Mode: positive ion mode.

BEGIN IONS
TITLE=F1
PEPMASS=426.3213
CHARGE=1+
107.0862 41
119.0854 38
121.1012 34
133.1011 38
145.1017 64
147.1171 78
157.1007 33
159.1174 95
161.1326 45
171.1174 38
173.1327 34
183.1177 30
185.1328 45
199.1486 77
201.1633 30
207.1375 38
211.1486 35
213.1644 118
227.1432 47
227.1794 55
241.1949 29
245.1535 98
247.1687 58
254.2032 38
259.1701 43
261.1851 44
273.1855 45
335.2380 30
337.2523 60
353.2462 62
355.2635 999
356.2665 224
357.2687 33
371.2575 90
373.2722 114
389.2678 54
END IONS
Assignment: C24H40O5, [M+NH4]+: cholic acid or an isomer (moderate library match). CC(CCC(=O)O)C1CCC2C3C(O)CC4CC(O)CCC4(C)C3CC(O)C12C. Retention 160 s.
Peak assignments: 355.2635: C24H35O2+ (loss of H9NO3); 337.2523: C24H33O+ (loss of H11NO4); 227.1794: C17H23+; 227.1432: C16H19O+; 213.1644: C16H21+; 211.1486: C16H19+; 201.1633: C15H21+; 199.1486: C15H19+; 185.1328: C14H17+; 183.1177: C14H15+; 173.1327: C13H17+; 171.1174: C13H15+; 161.1326: C12H17+; 159.1174: C12H15+; 157.1007: C12H13+; 147.1171: C11H15+; 145.1017: C11H13+; 133.1011: C10H13+; 121.1012: C9H13+; 119.0854: C9H11+; 107.0862: C8H11+

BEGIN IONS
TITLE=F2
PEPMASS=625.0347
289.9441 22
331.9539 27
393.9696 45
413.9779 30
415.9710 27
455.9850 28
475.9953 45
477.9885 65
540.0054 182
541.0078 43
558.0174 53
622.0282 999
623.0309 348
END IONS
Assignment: Unknown. Retention 88 s.

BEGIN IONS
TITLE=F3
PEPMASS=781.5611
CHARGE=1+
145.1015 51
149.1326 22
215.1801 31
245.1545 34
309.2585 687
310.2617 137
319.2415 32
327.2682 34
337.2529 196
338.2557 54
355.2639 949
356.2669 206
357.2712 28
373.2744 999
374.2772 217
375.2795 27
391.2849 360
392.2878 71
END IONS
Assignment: The ion is C48H77O8+. Confidence 1.00. Retention 178 s.
Peak assignments: 391.2849: C24H39O4+; 373.2744: C24H37O3+; 355.2639: C24H35O2+; 337.2529: C24H33O+; 309.2585: C23H33+; 145.1015: C11H13+

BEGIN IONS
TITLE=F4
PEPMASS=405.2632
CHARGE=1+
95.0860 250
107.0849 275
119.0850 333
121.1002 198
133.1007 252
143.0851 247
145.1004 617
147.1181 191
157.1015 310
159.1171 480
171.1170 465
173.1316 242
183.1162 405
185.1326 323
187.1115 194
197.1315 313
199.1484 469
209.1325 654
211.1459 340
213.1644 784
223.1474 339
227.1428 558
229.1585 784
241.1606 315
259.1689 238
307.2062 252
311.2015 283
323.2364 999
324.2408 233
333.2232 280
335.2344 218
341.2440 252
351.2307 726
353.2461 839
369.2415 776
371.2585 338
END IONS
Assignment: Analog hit: 3-alpha-7-beta-12-keto | CC(CCC(=O)O)C1CCC2C3C(O)CC4CC(O)CCC4(C)C3CC(=O)C12C | [M+H-H2O]+ | delta +15.9949 | +O. Ion formula C24H37O5+. Treat the relationship as a lead only. Retention 147 s.
Peak assignments: 369.2415: C24H33O3+ (loss of 2 H2O); 351.2307: C24H31O2+ (loss of 3 H2O); 333.2232: C24H29O+ (loss of H8O4); 323.2364: C23H31O+ (loss of CH6O4); 311.2015: C21H27O2+ (loss of C3H10O3); 229.1585: C16H21O+; 227.1428: C16H19O+; 213.1644: C16H21+; 209.1325: C16H17+; 199.1484: C15H19+; 187.1115: C13H15O+; 185.1326: C14H17+; 183.1162: C14H15+; 171.1170: C13H15+; 159.1171: C12H15+; 157.1015: C12H13+; 145.1004: C11H13+; 143.0851: C11H11+; 133.1007: C10H13+; 119.0850: C9H11+; 107.0849: C8H11+

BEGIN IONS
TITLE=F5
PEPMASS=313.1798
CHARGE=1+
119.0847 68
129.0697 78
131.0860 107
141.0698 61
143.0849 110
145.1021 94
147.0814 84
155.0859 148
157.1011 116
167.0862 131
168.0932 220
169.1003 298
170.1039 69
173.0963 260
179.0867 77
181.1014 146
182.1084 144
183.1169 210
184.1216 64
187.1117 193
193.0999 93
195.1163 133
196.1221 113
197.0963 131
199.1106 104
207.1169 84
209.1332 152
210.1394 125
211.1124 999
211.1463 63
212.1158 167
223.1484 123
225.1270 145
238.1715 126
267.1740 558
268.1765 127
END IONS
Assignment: Level 3: related to the [M+H-H2O]+ ion of 9-hydroxy-1,4a-dimethyl-7-propan-2-yl-2,3,4,9,10,10a-hexahydrophenanthrene-1-carboxylic acid, CC(C)c1ccc2c(c1)C(O)CC1C(C)(C(=O)O)CCCC21C, with +O -H2 (+13.9793 Da). That gives C20H25O3+. The formula is firmer than the structure. Retention 135 s.
Peak assignments: 267.1740: C19H23O+ (loss of CH2O2); 225.1270: C16H17O+ (loss of C4H8O2); 223.1484: C17H19+ (loss of C3H6O3); 211.1124: C15H15O+; 210.1394: C16H18+•; 209.1332: C16H17+; 197.0963: C14H13O+; 195.1163: C15H15+; 187.1117: C13H15O+; 183.1169: C14H15+; 182.1084: C14H14+•; 181.1014: C14H13+; 173.0963: C12H13O+; 168.0932: C13H12+•; 167.0862: C13H11+; 157.1011: C12H13+; 155.0859: C12H11+; 147.0814: C10H11O+; 145.1021: C11H13+; 143.0849: C11H11+; 141.0698: C11H9+; 131.0860: C10H11+; 129.0697: C10H9+

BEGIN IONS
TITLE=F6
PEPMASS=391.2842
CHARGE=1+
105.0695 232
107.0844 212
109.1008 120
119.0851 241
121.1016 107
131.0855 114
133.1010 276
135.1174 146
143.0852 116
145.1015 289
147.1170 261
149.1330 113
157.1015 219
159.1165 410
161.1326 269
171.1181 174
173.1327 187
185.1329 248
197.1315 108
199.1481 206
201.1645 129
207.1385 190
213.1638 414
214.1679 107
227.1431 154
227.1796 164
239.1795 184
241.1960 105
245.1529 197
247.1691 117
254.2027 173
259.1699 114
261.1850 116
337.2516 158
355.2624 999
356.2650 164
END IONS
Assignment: Ion C24H39O4+, likely [M+H]+ of C24H38O4; structure open. Confidence 0.78. Retention 161 s.
Peak assignments: 355.2624: C24H35O2+ (loss of 2 H2O); 337.2516: C24H33O+ (loss of 3 H2O); 261.1850: C17H25O2+; 259.1699: C17H23O2+; 254.2027: C19H26+•; 247.1691: C16H23O2+; 245.1529: C16H21O2+; 241.1960: C18H25+; 227.1796: C17H23+; 213.1638: C16H21+; 207.1385: C13H19O2+; 201.1645: C15H21+; 199.1481: C15H19+; 197.1315: C15H17+; 185.1329: C14H17+; 173.1327: C13H17+; 161.1326: C12H17+; 159.1165: C12H15+; 157.1015: C12H13+; 149.1330: C11H17+; 147.1170: C11H15+; 145.1015: C11H13+; 143.0852: C11H11+; 135.1174: C10H15+; 133.1010: C10H13+; 131.0855: C10H11+; 121.1016: C9H13+; 119.0851: C9H11+; 109.1008: C8H13+; 105.0695: C8H9+
Structure candidates, most likely first: 0.16 CC(CCC(=O)O)C1CCC2C3CC(=O)C4CC(O)CCC4(C)C3CCC12C as [M+H]+; 0.06 3beta,7beta-Dihydroxychol-5-en-24-oic Acid, CC(CCC(=O)O)C1CCC2C3C(O)C=C4CC(O)CCC4(C)C3CCC12C as [M+H]+; 0.04 Muricholic acid, CC(CCC(=O)O)C1CCC2C3C(O)C(O)C4CC(O)CCC4(C)C3CCC12C as [M+H-H2O]+; 0.04 12alpha-hydroxy-3-oxo-5beta-cholan-24-oate, CC(CCC(=O)O)C1CCC2C3CCC4CC(=O)CCC4(C)C3CC(O)C12C as [M+H]+; 0.70 other

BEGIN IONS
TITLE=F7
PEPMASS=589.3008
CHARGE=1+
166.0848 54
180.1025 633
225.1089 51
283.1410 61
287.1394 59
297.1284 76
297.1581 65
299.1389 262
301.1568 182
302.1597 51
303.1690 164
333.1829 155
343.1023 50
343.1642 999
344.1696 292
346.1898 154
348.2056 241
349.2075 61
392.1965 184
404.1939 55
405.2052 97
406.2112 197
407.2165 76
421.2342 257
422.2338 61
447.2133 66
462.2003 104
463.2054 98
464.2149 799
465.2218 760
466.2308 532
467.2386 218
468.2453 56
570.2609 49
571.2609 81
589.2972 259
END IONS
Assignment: Ion C33H41N4O6+, likely [M+H]+ of C33H40N4O6; structure open. Confidence 0.96. Retention 144 s.
Peak assignments: 589.2972: precursor; 462.2003: C26H28N3O5+; 422.2338: C26H32NO4+; 421.2342: C22H33N2O6+; 406.2112: C24H28N3O3+; 405.2052: C26H29O4+; 392.1965: C23H26N3O3+; 348.2056: C22H26N3O+; 343.1642: C19H23N2O4+; 343.1023: C16H15N4O5+; 333.1829: C18H25N2O4+; 303.1690: C17H23N2O3+; 301.1568: C20H19N3+•; 299.1389: C17H19N2O3+; 297.1284: C22H17O+; 287.1394: C16H19N2O3+; 283.1410: C12H19N4O4+; 225.1089: C7H17N2O6+; 180.1025: C10H14NO2+
Structure candidates for C33H40N4O6 [M+H]+, most likely first: 0.50 C=CC1=C(C)C(CC2=NC(=Cc3[nH]c(CC4NC(=O)C(C)=C4CC)c(C)c3CCC(=O)O)C(CCC(=O)O)=C2C)NC1=O; 0.50 other

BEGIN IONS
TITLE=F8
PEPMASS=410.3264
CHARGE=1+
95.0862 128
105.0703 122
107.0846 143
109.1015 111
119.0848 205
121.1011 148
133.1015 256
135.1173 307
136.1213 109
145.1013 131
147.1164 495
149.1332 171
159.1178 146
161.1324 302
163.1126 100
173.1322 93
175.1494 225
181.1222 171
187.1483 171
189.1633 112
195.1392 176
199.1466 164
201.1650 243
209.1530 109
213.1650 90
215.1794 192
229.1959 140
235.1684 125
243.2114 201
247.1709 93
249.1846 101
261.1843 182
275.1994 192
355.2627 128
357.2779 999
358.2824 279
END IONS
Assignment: [M+NH4]+ of C24H40O4. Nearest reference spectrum Deoxycholic acid, CC(CCC(=O)O)C1CCC2C3CCC4CC(O)CCC4(C)C3CC(O)C12C; the fit is partial, so an isomer is as likely. Ambiguous: ChenoDeoxyCholic acid (CC(CCC(=O)O)C1CCC2C3C(O)CC4CC(O)CCC4(C)C3CCC12C) fits too. Retention 174 s.
Peak assignments: 357.2779: C24H37O2+ (loss of 2 H2O + NH3); 235.1684: C15H23O2+; 215.1794: C16H23+; 209.1530: C13H21O2+; 201.1650: C15H21+; 195.1392: C12H19O2+; 189.1633: C14H21+; 187.1483: C14H19+; 173.1322: C13H17+; 161.1324: C12H17+; 159.1178: C12H15+; 149.1332: C11H17+; 147.1164: C11H15+; 145.1013: C11H13+; 135.1173: C10H15+; 133.1015: C10H13+; 121.1011: C9H13+; 119.0848: C9H11+; 109.1015: C8H13+; 105.0703: C8H9+; 95.0862: C7H11+

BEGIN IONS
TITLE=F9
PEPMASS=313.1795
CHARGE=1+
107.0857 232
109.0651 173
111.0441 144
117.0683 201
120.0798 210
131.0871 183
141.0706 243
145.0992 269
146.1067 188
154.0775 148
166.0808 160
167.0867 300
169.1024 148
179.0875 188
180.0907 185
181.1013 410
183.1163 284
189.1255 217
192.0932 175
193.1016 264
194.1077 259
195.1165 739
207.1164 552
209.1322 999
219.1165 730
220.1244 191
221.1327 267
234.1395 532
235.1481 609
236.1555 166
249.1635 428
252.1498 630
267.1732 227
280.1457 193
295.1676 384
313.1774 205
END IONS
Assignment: Formula only (level 4): ion C20H25O3+; adduct uncertain. Retention 120 s.
Peak assignments: 313.1774: precursor; 280.1457: C19H20O2+•; 267.1732: C19H23O+ (loss of CH2O2); 252.1498: C18H20O+•; 249.1635: C19H21+ (loss of CH2O2 + H2O); 236.1555: C18H20+•; 235.1481: C18H19+ (loss of C2H6O3); 234.1395: C18H18+•; 221.1327: C17H17+ (loss of C3H8O3); 220.1244: C17H16+•; 219.1165: C17H15+ (loss of C3H10O3); 209.1322: C16H17+; 207.1164: C16H15+; 195.1165: C15H15+; 193.1016: C15H13+; 192.0932: C15H12+•; 183.1163: C14H15+; 181.1013: C14H13+; 154.0775: C12H10+•; 141.0706: C11H9+; 111.0441: C6H7O2+; 109.0651: C7H9O+; 107.0857: C8H11+

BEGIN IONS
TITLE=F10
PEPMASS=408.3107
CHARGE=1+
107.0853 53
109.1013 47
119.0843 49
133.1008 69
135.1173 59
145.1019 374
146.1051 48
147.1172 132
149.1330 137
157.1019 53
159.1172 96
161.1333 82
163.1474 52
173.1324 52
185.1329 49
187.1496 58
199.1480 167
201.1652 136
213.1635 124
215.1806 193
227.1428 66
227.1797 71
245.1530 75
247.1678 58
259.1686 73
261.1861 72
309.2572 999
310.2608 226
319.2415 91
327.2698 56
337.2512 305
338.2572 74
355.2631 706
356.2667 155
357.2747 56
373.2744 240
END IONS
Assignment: C24H38O4, [M+NH4]+: 12-Ketolithocholic acid or an isomer (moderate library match). CC(CCC(=O)O)C1CCC2C3CCC4CC(O)CCC4(C)C3CC(=O)C12C. Retention 177 s.
Peak assignments: 373.2744: C24H37O3+ (loss of H2O + NH3); 355.2631: C24H35O2+ (loss of 2 H2O + NH3); 337.2512: C24H33O+ (loss of H9NO3); 309.2572: C23H33+ (loss of CH9NO4); 215.1806: C16H23+; 213.1635: C16H21+; 199.1480: C15H19+; 185.1329: C14H17+; 173.1324: C13H17+; 163.1474: C12H19+; 161.1333: C12H17+; 159.1172: C12H15+; 157.1019: C12H13+; 149.1330: C11H17+; 147.1172: C11H15+; 145.1019: C11H13+; 135.1173: C10H15+; 133.1008: C10H13+; 109.1013: C8H13+; 107.0853: C8H11+

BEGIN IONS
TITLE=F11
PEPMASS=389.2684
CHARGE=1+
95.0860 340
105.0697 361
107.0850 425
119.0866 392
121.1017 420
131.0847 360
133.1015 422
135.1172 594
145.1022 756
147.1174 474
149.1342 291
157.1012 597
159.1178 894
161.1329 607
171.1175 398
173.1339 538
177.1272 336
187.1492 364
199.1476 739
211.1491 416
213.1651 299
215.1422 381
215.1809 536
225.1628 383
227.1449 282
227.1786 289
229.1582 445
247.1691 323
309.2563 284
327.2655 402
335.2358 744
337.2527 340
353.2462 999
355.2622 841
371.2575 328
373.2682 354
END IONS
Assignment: The ion is C24H37O4+. Likely class: Steroids and steroid derivatives. Confidence 1.00. Retention 170 s.
Peak assignments: 371.2575: C24H35O3+ (loss of H2O); 353.2462: C24H33O2+ (loss of 2 H2O); 335.2358: C24H31O+ (loss of 3 H2O); 309.2563: C23H33+ (loss of CH4O4); 247.1691: C16H23O2+; 229.1582: C16H21O+; 227.1786: C17H23+; 225.1628: C17H21+; 215.1422: C15H19O+; 213.1651: C16H21+; 211.1491: C16H19+; 199.1476: C15H19+; 187.1492: C14H19+; 177.1272: C12H17O+; 171.1175: C13H15+; 161.1329: C12H17+; 159.1178: C12H15+; 157.1012: C12H13+; 147.1174: C11H15+; 145.1022: C11H13+; 135.1172: C10H15+; 133.1015: C10H13+; 131.0847: C10H11+; 121.1017: C9H13+; 107.0850: C8H11+; 105.0697: C8H9+; 95.0860: C7H11+

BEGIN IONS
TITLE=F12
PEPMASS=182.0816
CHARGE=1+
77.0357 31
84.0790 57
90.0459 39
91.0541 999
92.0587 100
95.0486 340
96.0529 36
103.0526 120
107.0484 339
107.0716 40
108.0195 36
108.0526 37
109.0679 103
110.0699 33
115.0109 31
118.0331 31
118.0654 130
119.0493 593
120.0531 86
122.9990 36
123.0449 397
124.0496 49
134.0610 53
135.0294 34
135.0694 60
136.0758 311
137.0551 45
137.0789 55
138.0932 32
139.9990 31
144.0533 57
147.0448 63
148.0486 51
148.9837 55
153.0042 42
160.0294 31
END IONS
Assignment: Tentative: Tyrosine (C9H11NO3, [M+H]+), O=C(O)C(N)Cc1ccc(O)cc1, or a close isomer. Retention 25 s.
Peak assignments: 147.0448: C9H7O2+ (loss of H2O + NH3); 136.0758: C8H10NO+ (loss of CH2O2); 123.0449: C7H7O2+ (loss of C2H5NO); 119.0493: C8H7O+ (loss of CH5NO2); 107.0484: C7H7O+ (loss of C2H5NO2); 95.0486: C6H7O+ (loss of C3H5NO2); 91.0541: C7H7+ (loss of C2H5NO3)

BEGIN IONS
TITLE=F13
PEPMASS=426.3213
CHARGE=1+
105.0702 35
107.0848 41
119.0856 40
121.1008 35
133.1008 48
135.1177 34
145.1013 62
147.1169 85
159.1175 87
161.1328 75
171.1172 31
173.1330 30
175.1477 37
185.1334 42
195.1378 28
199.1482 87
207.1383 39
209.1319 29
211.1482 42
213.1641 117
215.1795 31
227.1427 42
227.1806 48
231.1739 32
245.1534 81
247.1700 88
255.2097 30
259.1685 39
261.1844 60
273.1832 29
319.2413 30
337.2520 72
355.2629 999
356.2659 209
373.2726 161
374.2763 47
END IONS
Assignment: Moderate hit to cholic acid, CC(CCC(=O)O)C1CCC2C3C(O)CC4CC(O)CCC4(C)C3CC(O)C12C; C24H40O5 as [M+NH4]+. The formula is firmer than the structure. Retention 158 s.
Peak assignments: 355.2629: C24H35O2+ (loss of H9NO3); 337.2520: C24H33O+ (loss of H11NO4); 227.1806: C17H23+; 227.1427: C16H19O+; 215.1795: C16H23+; 213.1641: C16H21+; 211.1482: C16H19+; 209.1319: C16H17+; 199.1482: C15H19+; 185.1334: C14H17+; 175.1477: C13H19+; 173.1330: C13H17+; 171.1172: C13H15+; 161.1328: C12H17+; 159.1175: C12H15+; 147.1169: C11H15+; 145.1013: C11H13+; 135.1177: C10H15+; 133.1008: C10H13+; 121.1008: C9H13+; 119.0856: C9H11+; 107.0848: C8H11+; 105.0702: C8H9+

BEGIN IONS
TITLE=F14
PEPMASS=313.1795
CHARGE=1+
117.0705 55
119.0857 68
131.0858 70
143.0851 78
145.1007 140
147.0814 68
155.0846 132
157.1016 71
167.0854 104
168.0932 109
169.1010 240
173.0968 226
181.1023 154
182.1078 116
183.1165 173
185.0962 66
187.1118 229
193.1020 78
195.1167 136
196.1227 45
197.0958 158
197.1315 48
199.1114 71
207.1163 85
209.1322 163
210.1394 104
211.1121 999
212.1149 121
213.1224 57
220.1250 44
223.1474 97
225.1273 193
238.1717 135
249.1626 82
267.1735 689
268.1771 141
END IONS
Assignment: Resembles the [M+H-H2O]+ spectrum of 9-hydroxy-1,4a-dimethyl-7-propan-2-yl-2,3,4,9,10,10a-hexahydrophenanthrene-1-carboxylic acid (CC(C)c1ccc2c(c1)C(O)CC1C(C)(C(=O)O)CCCC21C, m/z 299.2006); the precursor differs by +O -H2. That gives C20H25O3+. The link is tentative. Retention 134 s.
Peak assignments: 267.1735: C19H23O+ (loss of CH2O2); 225.1273: C16H17O+ (loss of C4H8O2); 223.1474: C17H19+ (loss of C3H6O3); 211.1121: C15H15O+; 210.1394: C16H18+•; 209.1322: C16H17+; 199.1114: C14H15O+; 197.1315: C15H17+; 197.0958: C14H13O+; 195.1167: C15H15+; 187.1118: C13H15O+; 185.0962: C13H13O+; 183.1165: C14H15+; 181.1023: C14H13+; 173.0968: C12H13O+; 169.1010: C13H13+; 168.0932: C13H12+•; 167.0854: C13H11+; 157.1016: C12H13+; 147.0814: C10H11O+; 145.1007: C11H13+; 143.0851: C11H11+; 131.0858: C10H11+; 117.0705: C9H9+

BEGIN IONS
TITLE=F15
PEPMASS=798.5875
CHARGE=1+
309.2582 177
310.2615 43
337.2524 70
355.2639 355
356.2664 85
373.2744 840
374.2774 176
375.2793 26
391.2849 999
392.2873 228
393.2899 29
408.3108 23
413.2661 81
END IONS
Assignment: The ion is C48H80NO8+. This ion alone may not settle the call. Confidence 0.97. Retention 179 s.
Peak assignments: 391.2849: C24H39O4+; 373.2744: C24H37O3+; 355.2639: C24H35O2+; 337.2524: C24H33O+; 309.2582: C23H33+

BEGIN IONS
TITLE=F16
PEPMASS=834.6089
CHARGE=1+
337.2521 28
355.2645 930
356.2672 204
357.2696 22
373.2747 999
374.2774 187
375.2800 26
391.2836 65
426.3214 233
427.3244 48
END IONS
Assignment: The ion is C48H84NO10+. Confidence 0.97. Retention 159 s.
Peak assignments: 426.3214: C24H44NO5+; 391.2836: C24H39O4+; 373.2747: C24H37O3+; 355.2645: C24H35O2+

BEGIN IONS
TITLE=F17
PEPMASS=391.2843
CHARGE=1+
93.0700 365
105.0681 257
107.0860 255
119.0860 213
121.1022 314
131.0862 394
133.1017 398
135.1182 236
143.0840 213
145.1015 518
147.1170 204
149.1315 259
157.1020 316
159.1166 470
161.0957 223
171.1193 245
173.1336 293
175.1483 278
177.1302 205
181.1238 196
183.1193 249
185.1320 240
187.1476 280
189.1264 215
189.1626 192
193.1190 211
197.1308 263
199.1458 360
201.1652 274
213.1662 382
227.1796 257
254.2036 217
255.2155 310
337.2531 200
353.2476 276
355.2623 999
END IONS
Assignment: The ion is C24H39O4+. Confidence 1.00. Retention 163 s.
Peak assignments: 355.2623: C24H35O2+ (loss of 2 H2O); 337.2531: C24H33O+ (loss of 3 H2O); 254.2036: C19H26+•; 227.1796: C17H23+; 187.1476: C14H19+; 185.1320: C14H17+; 175.1483: C13H19+; 173.1336: C13H17+; 161.0957: C11H13O+; 159.1166: C12H15+; 157.1020: C12H13+; 147.1170: C11H15+; 145.1015: C11H13+; 133.1017: C10H13+; 131.0862: C10H11+; 121.1022: C9H13+; 119.0860: C9H11+; 107.0860: C8H11+; 93.0700: C7H9+

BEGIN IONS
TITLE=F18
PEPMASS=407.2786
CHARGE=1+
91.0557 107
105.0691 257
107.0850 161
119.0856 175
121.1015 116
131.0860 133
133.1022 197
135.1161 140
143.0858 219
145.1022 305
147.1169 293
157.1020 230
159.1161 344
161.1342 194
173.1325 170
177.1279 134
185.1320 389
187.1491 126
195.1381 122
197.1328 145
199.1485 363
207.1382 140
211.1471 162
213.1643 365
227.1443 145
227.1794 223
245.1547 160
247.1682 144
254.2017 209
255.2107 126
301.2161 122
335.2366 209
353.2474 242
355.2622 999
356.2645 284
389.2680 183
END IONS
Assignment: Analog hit: Cygnocholic acid | CC(CCC(=O)O)C1CC(O)C2C3C(O)CC4CC(O)CCC4(C)C3CCC12C | [M+H-2H2O]+ | delta +34.0055 | +H2O2. That gives C24H39O5+. Likely change: two hydroxyls across a double bond. The scaffold is a hypothesis. Retention 161 s.
Peak assignments: 389.2680: C24H37O4+ (loss of H2O); 353.2474: C24H33O2+ (loss of 3 H2O); 301.2161: C20H29O2+; 255.2107: C19H27+; 254.2017: C19H26+•; 247.1682: C16H23O2+; 245.1547: C16H21O2+; 227.1794: C17H23+; 213.1643: C16H21+; 207.1382: C13H19O2+; 199.1485: C15H19+; 195.1381: C12H19O2+; 187.1491: C14H19+; 185.1320: C14H17+; 173.1325: C13H17+; 159.1161: C12H15+; 157.1020: C12H13+; 147.1169: C11H15+; 145.1022: C11H13+; 143.0858: C11H11+; 135.1161: C10H15+; 133.1022: C10H13+; 131.0860: C10H11+; 121.1015: C9H13+; 119.0856: C9H11+; 107.0850: C8H11+; 105.0691: C8H9+

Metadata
Species: Mus musculus
Instrument: impact
Study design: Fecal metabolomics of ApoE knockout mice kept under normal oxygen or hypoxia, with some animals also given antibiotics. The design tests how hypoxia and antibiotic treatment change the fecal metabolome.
Material: feces
Genotype: ApoE knockout
Study: ApoE-Knockout Mice Hypoxia Antibiotics
Tags: Fecal, Mouse, Hypoxia
